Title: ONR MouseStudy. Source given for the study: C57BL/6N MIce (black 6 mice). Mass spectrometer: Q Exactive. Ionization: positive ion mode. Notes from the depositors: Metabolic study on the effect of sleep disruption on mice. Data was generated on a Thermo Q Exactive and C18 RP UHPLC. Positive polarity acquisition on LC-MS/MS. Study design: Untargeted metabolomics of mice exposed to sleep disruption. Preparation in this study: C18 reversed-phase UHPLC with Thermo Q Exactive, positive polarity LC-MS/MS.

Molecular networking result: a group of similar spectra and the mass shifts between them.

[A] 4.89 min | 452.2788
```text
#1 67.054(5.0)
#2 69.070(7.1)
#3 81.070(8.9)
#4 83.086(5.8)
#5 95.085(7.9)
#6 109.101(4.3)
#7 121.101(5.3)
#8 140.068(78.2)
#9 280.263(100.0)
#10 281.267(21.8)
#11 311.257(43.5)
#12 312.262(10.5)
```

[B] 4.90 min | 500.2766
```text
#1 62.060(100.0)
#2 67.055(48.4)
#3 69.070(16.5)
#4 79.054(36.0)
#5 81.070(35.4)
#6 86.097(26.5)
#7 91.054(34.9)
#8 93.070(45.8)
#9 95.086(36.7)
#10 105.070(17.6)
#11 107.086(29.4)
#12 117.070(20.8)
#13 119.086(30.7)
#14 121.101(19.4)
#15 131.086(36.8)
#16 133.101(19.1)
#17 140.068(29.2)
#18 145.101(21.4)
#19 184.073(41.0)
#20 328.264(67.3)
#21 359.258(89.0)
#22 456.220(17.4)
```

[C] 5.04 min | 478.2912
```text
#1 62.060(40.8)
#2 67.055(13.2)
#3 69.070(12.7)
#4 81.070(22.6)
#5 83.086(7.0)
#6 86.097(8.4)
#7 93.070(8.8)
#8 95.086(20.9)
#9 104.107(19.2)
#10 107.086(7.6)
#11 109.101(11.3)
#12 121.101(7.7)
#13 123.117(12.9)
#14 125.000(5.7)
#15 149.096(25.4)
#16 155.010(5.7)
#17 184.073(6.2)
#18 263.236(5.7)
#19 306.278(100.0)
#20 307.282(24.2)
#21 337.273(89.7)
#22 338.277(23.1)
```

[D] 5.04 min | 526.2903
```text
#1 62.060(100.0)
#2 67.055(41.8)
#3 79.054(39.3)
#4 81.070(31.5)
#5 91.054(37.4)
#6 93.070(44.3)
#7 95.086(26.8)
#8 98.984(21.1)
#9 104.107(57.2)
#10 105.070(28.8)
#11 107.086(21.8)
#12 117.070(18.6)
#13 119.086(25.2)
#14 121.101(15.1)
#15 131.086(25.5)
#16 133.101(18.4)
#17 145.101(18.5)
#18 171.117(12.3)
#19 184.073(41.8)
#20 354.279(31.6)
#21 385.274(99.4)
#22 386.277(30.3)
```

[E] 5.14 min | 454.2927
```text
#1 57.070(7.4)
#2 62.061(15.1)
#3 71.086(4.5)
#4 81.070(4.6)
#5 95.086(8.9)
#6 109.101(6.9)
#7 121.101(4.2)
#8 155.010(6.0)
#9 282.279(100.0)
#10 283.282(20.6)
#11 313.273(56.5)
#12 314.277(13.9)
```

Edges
C - E: 23.998 (+C2)
E - A: 2.014 (+H2)
D - C: 47.999 (+C4)
D - B: 26.014 (+C2H2)

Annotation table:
E: [M+H]+ of LPE 16:0, C21H44NO7P (rule-based lipid annotation).
C: Ion formula C23H45NO7P+; adduct and structure open. Class: Glycerophospholipids.
A: [M+H]+ of LPE 16:1, C21H42NO7P (rule-based lipid annotation). The chain is known only by its carbons and double bonds.
D: Peaks explained: 385.274 C25H37O3+, 104.107 C5H14NO+, 93.070 C7H9+, 62.060 C2H8NO+. Ion formula C27H45NO7P+; adduct and structure open.
B: Ion formula C25H43NO7P+; adduct and structure open. Class: Glycerophospholipids.
